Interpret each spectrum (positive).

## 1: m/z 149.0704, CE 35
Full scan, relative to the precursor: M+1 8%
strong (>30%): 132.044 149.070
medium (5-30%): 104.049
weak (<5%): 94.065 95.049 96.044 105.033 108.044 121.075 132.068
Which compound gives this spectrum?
Composition C8H9N2O+; not identified further. Estimated probability 1.00. Retention 284 s.
Peak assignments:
  m/z 149.070 C8H9N2O+ (precursor)
  m/z 132.044 C8H6NO+ (NH3 lost)
  m/z 104.049 C7H6N+ (CH3NO lost)
  m/z 95.049 C6H7O+ (C2H2N2 lost)

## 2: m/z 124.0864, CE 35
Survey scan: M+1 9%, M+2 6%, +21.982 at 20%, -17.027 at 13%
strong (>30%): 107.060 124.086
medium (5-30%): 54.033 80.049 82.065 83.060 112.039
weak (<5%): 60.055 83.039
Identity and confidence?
Composition C6H10N3+; not identified further. Estimated probability 1.00. Retention 284 s.
Peak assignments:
  m/z 124.086 C6H10N3+ (precursor)
  m/z 107.060 C6H7N2+ (NH3 lost)
  m/z 83.060 C4H7N2+ (C2H3N lost)
  m/z 82.065 C5H8N+ (CH2N2 lost)
  m/z 80.049 C5H6N+ (CH4N2 lost)
  m/z 54.033 C3H4N+ (C3H6N2 lost)

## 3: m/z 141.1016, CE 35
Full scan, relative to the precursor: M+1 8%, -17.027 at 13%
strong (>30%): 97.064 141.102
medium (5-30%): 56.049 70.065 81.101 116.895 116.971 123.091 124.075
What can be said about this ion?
Ion C7H13N2O+, likely [M+H]+ of C7H12N2O; structure open. Estimated probability 0.72. Retention 284 s.
Peak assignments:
  m/z 141.102 C7H13N2O+ (precursor)
  m/z 124.075 C7H10NO+ (NH3 lost)
  m/z 123.091 C7H11N2+ (H2O lost)
  m/z 97.064 C6H9O+ (CH4N2 lost)
  m/z 70.065 C4H8N+ (C3H5NO lost)
  m/z 56.049 C3H6N+ (C4H7NO lost)

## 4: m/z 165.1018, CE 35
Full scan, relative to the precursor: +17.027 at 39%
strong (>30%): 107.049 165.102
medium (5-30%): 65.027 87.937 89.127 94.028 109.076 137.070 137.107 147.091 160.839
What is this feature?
Composition C9H13N2O+; not identified further. Estimated probability 0.92. Retention 285 s.
Peak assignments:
  m/z 165.102 C9H13N2O+ (precursor)
  m/z 147.091 C9H11N2+ (H2O lost)
  m/z 137.107 C8H13N2+ (CO lost)
  m/z 137.070 C7H9N2O+ (C2H4 lost)
  m/z 109.076 C6H9N2+ (C3H4O lost)
  m/z 107.049 C7H7O+ (C2H6N2 lost)
  m/z 94.028 C5H4NO+ (C4H9N lost)
  m/z 65.027 C4H3N+•

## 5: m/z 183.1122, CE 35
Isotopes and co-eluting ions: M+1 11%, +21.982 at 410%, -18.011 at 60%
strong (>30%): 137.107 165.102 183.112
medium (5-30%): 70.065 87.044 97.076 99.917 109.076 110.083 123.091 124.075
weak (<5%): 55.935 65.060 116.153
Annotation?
Composition C9H15N2O2+; not identified further. Estimated probability 1.00. Retention 286 s.
Peak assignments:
  m/z 183.112 C9H15N2O2+ (precursor)
  m/z 165.102 C9H13N2O+ (H2O lost)
  m/z 137.107 C8H13N2+ (CH2O2 lost)
  m/z 124.075 C7H10NO+ (C2H5NO lost)
  m/z 123.091 C7H11N2+ (C2H4O2 lost)
  m/z 109.076 C6H9N2+ (C3H6O2 lost)
  m/z 97.076 C5H9N2+ (C4H6O2 lost)
  m/z 87.044 C4H7O2+ (C5H8N2 lost)
  m/z 70.065 C4H8N+ (C5H7NO2 lost)

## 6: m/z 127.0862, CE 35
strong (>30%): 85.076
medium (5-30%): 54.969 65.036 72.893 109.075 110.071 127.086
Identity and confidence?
Composition C6H11N2O+; not identified further. Estimated probability 0.98. Retention 286 s.
Peak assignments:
  m/z 127.086 C6H11N2O+ (precursor)
  m/z 109.075 C6H9N2+ (H2O lost)
  m/z 85.076 C4H9N2+ (C2H2O lost)

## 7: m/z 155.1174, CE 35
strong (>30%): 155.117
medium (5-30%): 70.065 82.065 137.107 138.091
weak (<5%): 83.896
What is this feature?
Ion C8H15N2O+, likely [M+H]+ of C8H14N2O; structure open. Estimated probability 0.86. Retention 287 s.
Peak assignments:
  m/z 155.117 C8H15N2O+ (precursor)
  m/z 138.091 C8H12NO+ (NH3 lost)
  m/z 137.107 C8H13N2+ (H2O lost)
  m/z 82.065 C5H8N+ (C3H7NO lost)
  m/z 70.065 C4H8N+ (C4H7NO lost)

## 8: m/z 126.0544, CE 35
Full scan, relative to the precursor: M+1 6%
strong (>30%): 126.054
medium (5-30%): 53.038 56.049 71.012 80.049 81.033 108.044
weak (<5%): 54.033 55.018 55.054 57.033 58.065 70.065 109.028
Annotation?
Ion C6H8NO2+, likely [M+H]+ of C6H7NO2; structure open. Estimated probability 0.99. Retention 287 s.
Candidates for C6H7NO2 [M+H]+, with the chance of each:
  0.06 2-methyl-4H-1,4-oxazepin-5-one, CC1=CNC(=O)C=CO1
  0.04 Cc1occc(=O)c1N (in silico)
  0.03 Cc1c(N)occc1=O (in silico)
  0.87 none of these
Peak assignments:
  m/z 126.054 C6H8NO2+ (precursor)
  m/z 109.028 C6H5O2+ (NH3 lost)
  m/z 108.044 C6H6NO+ (H2O lost)
  m/z 81.033 C5H5O+ (CH3NO lost)
  m/z 80.049 C5H6N+ (CH2O2 lost)
  m/z 71.012 C3H3O2+ (C3H5N lost)
  m/z 70.065 C4H8N+ (C2O2 lost)
  m/z 57.033 C3H5O+ (C3H3NO lost)
  m/z 56.049 C3H6N+ (C3H2O2 lost)
  m/z 55.054 C4H7+ (C2HNO2 lost)
  m/z 55.018 C3H3O+ (C3H5NO lost)
  m/z 54.033 C3H4N+ (C3H4O2 lost)
  m/z 53.038 C4H5+ (C2H3NO2 lost)

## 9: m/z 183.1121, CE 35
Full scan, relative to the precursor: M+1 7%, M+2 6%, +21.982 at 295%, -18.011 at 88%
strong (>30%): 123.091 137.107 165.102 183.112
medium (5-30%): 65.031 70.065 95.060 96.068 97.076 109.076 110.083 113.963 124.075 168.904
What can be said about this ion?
Composition C9H15N2O2+; not identified further. Estimated probability 1.00. Retention 289 s.
Peak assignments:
  m/z 183.112 C9H15N2O2+ (precursor)
  m/z 165.102 C9H13N2O+ (H2O lost)
  m/z 137.107 C8H13N2+ (CH2O2 lost)
  m/z 124.075 C7H10NO+ (C2H5NO lost)
  m/z 123.091 C7H11N2+ (C2H4O2 lost)
  m/z 109.076 C6H9N2+ (C3H6O2 lost)
  m/z 97.076 C5H9N2+ (C4H6O2 lost)
  m/z 95.060 C5H7N2+ (C4H8O2 lost)
  m/z 70.065 C4H8N+ (C5H7NO2 lost)

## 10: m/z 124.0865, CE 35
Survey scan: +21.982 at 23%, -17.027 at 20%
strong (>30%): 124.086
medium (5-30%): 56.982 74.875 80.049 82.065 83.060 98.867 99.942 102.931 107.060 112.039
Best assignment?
Composition C6H10N3+; not identified further. Estimated probability 1.00. Retention 290 s.
Peak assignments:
  m/z 124.086 C6H10N3+ (precursor)
  m/z 107.060 C6H7N2+ (NH3 lost)
  m/z 83.060 C4H7N2+ (C2H3N lost)
  m/z 82.065 C5H8N+ (CH2N2 lost)
  m/z 80.049 C5H6N+ (CH4N2 lost)

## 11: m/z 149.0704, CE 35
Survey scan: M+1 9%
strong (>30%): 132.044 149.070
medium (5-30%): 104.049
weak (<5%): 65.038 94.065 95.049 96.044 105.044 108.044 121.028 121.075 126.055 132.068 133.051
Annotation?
Composition C8H9N2O+; not identified further. Estimated probability 1.00. Retention 290 s.
Peak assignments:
  m/z 149.070 C8H9N2O+ (precursor)
  m/z 132.044 C8H6NO+ (NH3 lost)
  m/z 104.049 C7H6N+ (CH3NO lost)
  m/z 95.049 C6H7O+ (C2H2N2 lost)

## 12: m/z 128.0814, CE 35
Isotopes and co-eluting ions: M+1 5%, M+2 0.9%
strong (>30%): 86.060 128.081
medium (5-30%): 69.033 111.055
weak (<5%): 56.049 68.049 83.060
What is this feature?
Composition C5H10N3O+; not identified further. Estimated probability 1.00. Retention 291 s.
Candidates, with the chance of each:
  0.07 4-guanidinobutanoic acid, NC(N)=NCCCC(=O)O as [M+H-H2O]+
  0.04 NC1=NCCCC(=O)N1 as [M+H]+ (in silico)
  0.89 none of these
Peak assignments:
  m/z 128.081 C5H10N3O+ (precursor)
  m/z 111.055 C5H7N2O+ (NH3 lost)
  m/z 86.060 C4H8NO+ (CH2N2 lost)
  m/z 83.060 C4H7N2+ (CH3NO lost)
  m/z 69.033 C4H5O+ (CH5N3 lost)

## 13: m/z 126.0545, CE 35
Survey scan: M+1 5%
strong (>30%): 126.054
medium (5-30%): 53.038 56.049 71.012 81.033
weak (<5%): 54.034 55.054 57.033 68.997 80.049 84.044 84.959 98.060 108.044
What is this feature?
Ion C6H8NO2+, likely [M+H]+ of C6H7NO2; structure open. Estimated probability 0.96. Retention 291 s.
Candidates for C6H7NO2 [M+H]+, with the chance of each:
  0.06 2-methyl-4H-1,4-oxazepin-5-one, CC1=CNC(=O)C=CO1
  0.04 Cc1occc(=O)c1N (in silico)
  0.03 Cc1c(N)occc1=O (in silico)
  0.87 none of these
Peak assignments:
  m/z 126.054 C6H8NO2+ (precursor)
  m/z 108.044 C6H6NO+ (H2O lost)
  m/z 98.060 C5H8NO+ (CO lost)
  m/z 84.044 C4H6NO+ (C2H2O lost)
  m/z 81.033 C5H5O+ (CH3NO lost)
  m/z 80.049 C5H6N+ (CH2O2 lost)
  m/z 71.012 C3H3O2+ (C3H5N lost)
  m/z 68.997 C3HO2+ (C3H7N lost)
  m/z 57.033 C3H5O+ (C3H3NO lost)
  m/z 56.049 C3H6N+ (C3H2O2 lost)
  m/z 55.054 C4H7+ (C2HNO2 lost)
  m/z 54.034 C3H4N+ (C3H4O2 lost)
  m/z 53.038 C4H5+ (C2H3NO2 lost)

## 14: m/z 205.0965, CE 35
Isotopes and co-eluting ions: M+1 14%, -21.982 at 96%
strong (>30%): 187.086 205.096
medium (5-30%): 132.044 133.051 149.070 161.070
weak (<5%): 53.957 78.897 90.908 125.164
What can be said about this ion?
Composition C11H13N2O2+; not identified further. Estimated probability 1.00. Retention 291 s.
Peak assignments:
  m/z 205.096 C11H13N2O2+ (precursor)
  m/z 187.086 C11H11N2O+ (H2O lost)
  m/z 161.070 C9H9N2O+ (C2H4O lost)
  m/z 149.070 C8H9N2O+ (C3H4O lost)
  m/z 133.051 C8H7NO+•
  m/z 132.044 C8H6NO+ (C3H7NO lost)

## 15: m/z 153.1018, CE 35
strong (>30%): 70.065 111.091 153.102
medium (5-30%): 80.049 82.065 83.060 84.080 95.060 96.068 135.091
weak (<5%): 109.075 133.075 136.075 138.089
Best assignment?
Ion C8H13N2O+, likely [M+H]+ of C8H12N2O; structure open. Estimated probability 0.94. Retention 291 s.
Peak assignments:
  m/z 153.102 C8H13N2O+ (precursor)
  m/z 136.075 C8H10NO+ (NH3 lost)
  m/z 135.091 C8H11N2+ (H2O lost)
  m/z 111.091 C6H11N2+ (C2H2O lost)
  m/z 109.075 C6H9N2+ (C2H4O lost)
  m/z 95.060 C5H7N2+ (C3H6O lost)
  m/z 84.080 C5H10N+ (C3H3NO lost)
  m/z 83.060 C4H7N2+ (C4H6O lost)
  m/z 82.065 C5H8N+ (C3H5NO lost)
  m/z 80.049 C5H6N+ (C3H7NO lost)
  m/z 70.065 C4H8N+ (C4H5NO lost)

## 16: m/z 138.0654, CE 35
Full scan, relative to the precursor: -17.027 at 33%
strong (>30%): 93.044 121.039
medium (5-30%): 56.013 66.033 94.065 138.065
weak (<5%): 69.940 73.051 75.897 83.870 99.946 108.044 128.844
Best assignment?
Composition C6H8N3O+; not identified further. Estimated probability 1.00. Retention 293 s.
Peak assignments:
  m/z 138.065 C6H8N3O+ (precursor)
  m/z 121.039 C6H5N2O+ (NH3 lost)
  m/z 93.044 C5H5N2+ (CH3NO lost)
  m/z 66.033 C4H4N+ (C2H4N2O lost)
  m/z 56.013 C2H2NO+ (C4H6N2 lost)

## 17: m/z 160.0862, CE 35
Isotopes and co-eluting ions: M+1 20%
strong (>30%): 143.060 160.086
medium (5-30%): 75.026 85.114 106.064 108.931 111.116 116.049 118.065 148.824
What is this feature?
Ion C9H10N3+, likely [M+H]+ of C9H9N3; structure open. Estimated probability 0.95. Retention 293 s.
Candidates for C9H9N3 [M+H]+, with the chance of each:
  0.27 1H-indole-3-carboximidamide, N=C(N)c1c[nH]c2ccccc12
  0.73 none of these
Peak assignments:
  m/z 160.086 C9H10N3+ (precursor)
  m/z 143.060 C9H7N2+ (NH3 lost)
  m/z 118.065 C8H8N+ (CH2N2 lost)
  m/z 116.049 C8H6N+ (CH4N2 lost)
  m/z 106.064 C7H8N+ (C2H2N2 lost)

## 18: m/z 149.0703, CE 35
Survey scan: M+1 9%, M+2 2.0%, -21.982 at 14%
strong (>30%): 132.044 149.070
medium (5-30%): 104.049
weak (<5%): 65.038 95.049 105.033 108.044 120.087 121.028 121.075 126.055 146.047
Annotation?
Composition C8H9N2O+; not identified further. Estimated probability 1.00. Retention 293 s.
Peak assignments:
  m/z 149.070 C8H9N2O+ (precursor)
  m/z 132.044 C8H6NO+ (NH3 lost)
  m/z 121.075 C7H9N2+ (CO lost)
  m/z 108.044 C6H6NO+ (C2H3N lost)
  m/z 104.049 C7H6N+ (CH3NO lost)
  m/z 95.049 C6H7O+ (C2H2N2 lost)

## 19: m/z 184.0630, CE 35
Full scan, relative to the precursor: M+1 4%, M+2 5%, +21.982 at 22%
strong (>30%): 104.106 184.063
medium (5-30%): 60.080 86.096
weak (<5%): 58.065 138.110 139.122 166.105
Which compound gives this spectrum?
Composition C5H14NO4S+; not identified further. Estimated probability 1.00. Retention 293 s.
Peak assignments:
  m/z 184.063 C5H14NO4S+ (precursor)
  m/z 104.106 C5H14NO+ (SO3 lost)
  m/z 86.096 C5H12N+ (H2O4S lost)
  m/z 60.080 C3H10N+ (C2H4O4S lost)

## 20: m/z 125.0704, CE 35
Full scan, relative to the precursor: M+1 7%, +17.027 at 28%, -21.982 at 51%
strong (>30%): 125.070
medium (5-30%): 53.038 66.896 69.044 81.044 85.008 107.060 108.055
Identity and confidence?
Composition C6H9N2O+; not identified further. Estimated probability 0.94. Retention 293 s.
Candidates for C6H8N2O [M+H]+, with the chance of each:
  0.14 CC(O)c1cnccn1
  0.04 5-ethyl-1H-imidazole-4-carbaldehyde, CCc1[nH]cnc1C=O
  0.04 6,7-dihydro-5H-pyrrolo[1,2-c]imidazol-6-ol, OC1Cc2cncn2C1
  0.78 none of these
Peak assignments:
  m/z 125.070 C6H9N2O+ (precursor)
  m/z 107.060 C6H7N2+ (H2O lost)
  m/z 81.044 C4H5N2+ (C2H4O lost)
  m/z 69.044 C3H5N2+ (C3H4O lost)
  m/z 53.038 C4H5+ (C2H4N2O lost)

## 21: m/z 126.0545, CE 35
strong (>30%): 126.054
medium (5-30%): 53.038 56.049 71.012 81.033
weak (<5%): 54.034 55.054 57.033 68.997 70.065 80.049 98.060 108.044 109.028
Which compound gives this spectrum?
Composition C6H8NO2+; not identified further. Estimated probability 1.00. Retention 294 s.
Peak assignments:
  m/z 126.054 C6H8NO2+ (precursor)
  m/z 109.028 C6H5O2+ (NH3 lost)
  m/z 108.044 C6H6NO+ (H2O lost)
  m/z 98.060 C5H8NO+ (CO lost)
  m/z 81.033 C5H5O+ (CH3NO lost)
  m/z 80.049 C5H6N+ (CH2O2 lost)
  m/z 71.012 C3H3O2+ (C3H5N lost)
  m/z 70.065 C4H8N+ (C2O2 lost)
  m/z 68.997 C3HO2+ (C3H7N lost)
  m/z 57.033 C3H5O+ (C3H3NO lost)
  m/z 56.049 C3H6N+ (C3H2O2 lost)
  m/z 55.054 C4H7+ (C2HNO2 lost)
  m/z 54.034 C3H4N+ (C3H4O2 lost)
  m/z 53.038 C4H5+ (C2H3NO2 lost)

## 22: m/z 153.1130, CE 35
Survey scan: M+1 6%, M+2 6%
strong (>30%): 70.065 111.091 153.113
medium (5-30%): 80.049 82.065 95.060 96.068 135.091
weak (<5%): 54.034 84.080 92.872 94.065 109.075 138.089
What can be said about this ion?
Ion C7H13N4+, likely [M+H]+ of C7H12N4; structure open. Estimated probability 0.85. Retention 295 s.
Peak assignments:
  m/z 153.113 C7H13N4+ (precursor)
  m/z 111.091 C6H11N2+ (CH2N2 lost)
  m/z 109.075 C6H9N2+ (CH4N2 lost)
  m/z 95.060 C5H7N2+ (C2H6N2 lost)
  m/z 94.065 C6H8N+ (CH5N3 lost)
  m/z 84.080 C5H10N+ (C2H3N3 lost)
  m/z 82.065 C5H8N+ (C2H5N3 lost)
  m/z 80.049 C5H6N+ (C2H7N3 lost)
  m/z 70.065 C4H8N+ (C3H5N3 lost)
  m/z 54.034 C3H4N+ (C4H9N3 lost)

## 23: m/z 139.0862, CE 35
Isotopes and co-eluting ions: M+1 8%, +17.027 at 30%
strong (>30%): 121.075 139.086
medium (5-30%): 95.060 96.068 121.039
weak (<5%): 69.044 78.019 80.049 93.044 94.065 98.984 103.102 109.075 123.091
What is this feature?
Ion C7H11N2O+, likely [M+H]+ of C7H10N2O; structure open. Estimated probability 0.95. Retention 295 s.
Peak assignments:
  m/z 139.086 C7H11N2O+ (precursor)
  m/z 121.075 C7H9N2+ (H2O lost)
  m/z 95.060 C5H7N2+ (C2H4O lost)
  m/z 93.044 C5H5N2+ (C2H6O lost)

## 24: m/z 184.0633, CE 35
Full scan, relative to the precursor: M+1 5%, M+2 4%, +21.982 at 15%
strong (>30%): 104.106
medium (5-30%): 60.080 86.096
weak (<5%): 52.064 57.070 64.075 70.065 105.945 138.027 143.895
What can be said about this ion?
Composition C5H14NO4S+; not identified further. Estimated probability 1.00. Retention 295 s.
Peak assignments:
  m/z 104.106 C5H14NO+ (SO3 lost)
  m/z 86.096 C5H12N+ (H2O4S lost)
  m/z 60.080 C3H10N+ (C2H4O4S lost)

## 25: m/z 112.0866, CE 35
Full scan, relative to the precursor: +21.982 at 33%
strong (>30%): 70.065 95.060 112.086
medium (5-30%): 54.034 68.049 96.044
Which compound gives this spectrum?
Ion C5H10N3+, likely [M+H]+ of C5H9N3; structure open. Estimated probability 0.72. Retention 296 s.
Candidates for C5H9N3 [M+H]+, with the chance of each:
  0.29 2,5-dihydropyrrole-1-carboximidamide, N=C(N)N1CC=CC1
  0.06 5-imino-3,4-dihydro-2H-pyridin-6-amine, N=C1CCCN=C1N
  0.65 none of these
Peak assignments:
  m/z 112.086 C5H10N3+ (precursor)
  m/z 95.060 C5H7N2+ (NH3 lost)
  m/z 70.065 C4H8N+ (CH2N2 lost)
  m/z 68.049 C4H6N+ (CH4N2 lost)
  m/z 54.034 C3H4N+ (C2H6N2 lost)

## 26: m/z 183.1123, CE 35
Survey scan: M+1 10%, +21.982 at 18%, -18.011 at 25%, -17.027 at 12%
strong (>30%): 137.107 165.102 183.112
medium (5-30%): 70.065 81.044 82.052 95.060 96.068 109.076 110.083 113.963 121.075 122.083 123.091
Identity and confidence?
Ion C9H15N2O2+, likely [M+H]+ of C9H14N2O2; structure open. Estimated probability 0.96. Retention 296 s.
Candidates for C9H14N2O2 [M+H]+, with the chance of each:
  0.17 6-(1H-imidazol-5-yl)hexanoic acid, O=C(O)CCCCCc1cnc[nH]1
  0.83 none of these
Peak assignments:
  m/z 183.112 C9H15N2O2+ (precursor)
  m/z 165.102 C9H13N2O+ (H2O lost)
  m/z 137.107 C8H13N2+ (CH2O2 lost)
  m/z 123.091 C7H11N2+ (C2H4O2 lost)
  m/z 122.083 C7H10N2+•
  m/z 121.075 C7H9N2+ (C2H6O2 lost)
  m/z 109.076 C6H9N2+ (C3H6O2 lost)
  m/z 95.060 C5H7N2+ (C4H8O2 lost)
  m/z 81.044 C4H5N2+ (C5H10O2 lost)
  m/z 70.065 C4H8N+ (C5H7NO2 lost)

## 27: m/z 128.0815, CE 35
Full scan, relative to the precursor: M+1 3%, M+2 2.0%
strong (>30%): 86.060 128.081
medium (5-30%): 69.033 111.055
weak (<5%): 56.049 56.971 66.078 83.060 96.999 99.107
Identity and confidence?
Composition C5H10N3O+; not identified further. Estimated probability 1.00. Retention 296 s.
Candidates, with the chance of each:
  0.07 4-guanidinobutanoic acid, NC(N)=NCCCC(=O)O as [M+H-H2O]+
  0.04 NC1=NCCCC(=O)N1 as [M+H]+ (in silico)
  0.89 none of these
Peak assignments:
  m/z 128.081 C5H10N3O+ (precursor)
  m/z 111.055 C5H7N2O+ (NH3 lost)
  m/z 86.060 C4H8NO+ (CH2N2 lost)
  m/z 69.033 C4H5O+ (CH5N3 lost)

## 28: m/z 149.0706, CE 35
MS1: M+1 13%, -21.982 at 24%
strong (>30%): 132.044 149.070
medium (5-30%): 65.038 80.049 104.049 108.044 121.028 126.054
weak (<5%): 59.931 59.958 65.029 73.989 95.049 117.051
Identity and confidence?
Ion C8H9N2O+, likely [M+H]+ of C8H8N2O; structure open. Estimated probability 0.91. Retention 296 s.
Peak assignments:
  m/z 149.070 C8H9N2O+ (precursor)
  m/z 132.044 C8H6NO+ (NH3 lost)
  m/z 108.044 C6H6NO+ (C2H3N lost)
  m/z 104.049 C7H6N+ (CH3NO lost)
  m/z 95.049 C6H7O+ (C2H2N2 lost)
  m/z 80.049 C5H6N+ (C3H3NO lost)
  m/z 65.038 C5H5+ (C3H4N2O lost)

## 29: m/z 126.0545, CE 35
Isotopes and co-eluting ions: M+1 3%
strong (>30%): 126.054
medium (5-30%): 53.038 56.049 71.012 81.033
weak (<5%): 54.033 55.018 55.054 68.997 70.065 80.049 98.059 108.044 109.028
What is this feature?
Composition C6H8NO2+; not identified further. Estimated probability 1.00. Retention 298 s.
Peak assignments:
  m/z 126.054 C6H8NO2+ (precursor)
  m/z 109.028 C6H5O2+ (NH3 lost)
  m/z 108.044 C6H6NO+ (H2O lost)
  m/z 98.059 C5H8NO+ (CO lost)
  m/z 81.033 C5H5O+ (CH3NO lost)
  m/z 80.049 C5H6N+ (CH2O2 lost)
  m/z 71.012 C3H3O2+ (C3H5N lost)
  m/z 70.065 C4H8N+ (C2O2 lost)
  m/z 68.997 C3HO2+ (C3H7N lost)
  m/z 56.049 C3H6N+ (C3H2O2 lost)
  m/z 55.054 C4H7+ (C2HNO2 lost)
  m/z 55.018 C3H3O+ (C3H5NO lost)
  m/z 54.033 C3H4N+ (C3H4O2 lost)
  m/z 53.038 C4H5+ (C2H3NO2 lost)

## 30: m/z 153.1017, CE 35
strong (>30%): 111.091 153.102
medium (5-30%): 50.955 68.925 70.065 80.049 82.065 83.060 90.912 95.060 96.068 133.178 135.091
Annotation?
Ion C8H13N2O+, likely [M+H]+ of C8H12N2O; structure open. Estimated probability 0.93. Retention 298 s.
Peak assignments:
  m/z 153.102 C8H13N2O+ (precursor)
  m/z 135.091 C8H11N2+ (H2O lost)
  m/z 111.091 C6H11N2+ (C2H2O lost)
  m/z 95.060 C5H7N2+ (C3H6O lost)
  m/z 83.060 C4H7N2+ (C4H6O lost)
  m/z 82.065 C5H8N+ (C3H5NO lost)
  m/z 80.049 C5H6N+ (C3H7NO lost)
  m/z 70.065 C4H8N+ (C4H5NO lost)

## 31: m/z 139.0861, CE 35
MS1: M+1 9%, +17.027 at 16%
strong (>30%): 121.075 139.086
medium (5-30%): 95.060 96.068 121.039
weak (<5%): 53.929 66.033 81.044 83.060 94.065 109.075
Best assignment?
Ion C7H11N2O+, likely [M+H]+ of C7H10N2O; structure open. Estimated probability 0.95. Retention 299 s.
Peak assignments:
  m/z 139.086 C7H11N2O+ (precursor)
  m/z 121.075 C7H9N2+ (H2O lost)
  m/z 109.075 C6H9N2+ (CH2O lost)
  m/z 95.060 C5H7N2+ (C2H4O lost)
  m/z 94.065 C6H8N+ (CH3NO lost)
  m/z 83.060 C4H7N2+ (C3H4O lost)
  m/z 81.044 C4H5N2+ (C3H6O lost)

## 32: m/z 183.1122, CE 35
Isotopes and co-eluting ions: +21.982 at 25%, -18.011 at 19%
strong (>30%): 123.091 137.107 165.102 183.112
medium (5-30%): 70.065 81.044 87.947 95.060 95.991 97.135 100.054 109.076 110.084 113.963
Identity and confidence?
Ion C9H15N2O2+, likely [M+H]+ of C9H14N2O2; structure open. Estimated probability 0.95. Retention 299 s.
Candidates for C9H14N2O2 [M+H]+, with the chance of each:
  0.16 6-(1H-imidazol-5-yl)hexanoic acid, O=C(O)CCCCCc1cnc[nH]1
  0.84 none of these
Peak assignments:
  m/z 183.112 C9H15N2O2+ (precursor)
  m/z 165.102 C9H13N2O+ (H2O lost)
  m/z 137.107 C8H13N2+ (CH2O2 lost)
  m/z 123.091 C7H11N2+ (C2H4O2 lost)
  m/z 109.076 C6H9N2+ (C3H6O2 lost)
  m/z 95.060 C5H7N2+ (C4H8O2 lost)
  m/z 81.044 C4H5N2+ (C5H10O2 lost)
  m/z 70.065 C4H8N+ (C5H7NO2 lost)

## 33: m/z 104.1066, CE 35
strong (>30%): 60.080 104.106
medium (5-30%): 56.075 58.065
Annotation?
Composition C5H14NO+; not identified further. Possibly formed in the source. Estimated probability 1.00. Retention 299 s.
Peak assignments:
  m/z 104.106 C5H14NO+ (precursor)
  m/z 60.080 C3H10N+ (C2H4O lost)
  m/z 58.065 C3H8N+ (C2H6O lost)

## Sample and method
Source: Homo sapiens
MS platform: Obitrap ID-X Tribrid
Time: 219 days post-mortem
Material: tibial bone
Method: HILIC, positive ESI, metabolomics
Decomposition stage: Skeletonised
Clinical group: deceased body donor
Title: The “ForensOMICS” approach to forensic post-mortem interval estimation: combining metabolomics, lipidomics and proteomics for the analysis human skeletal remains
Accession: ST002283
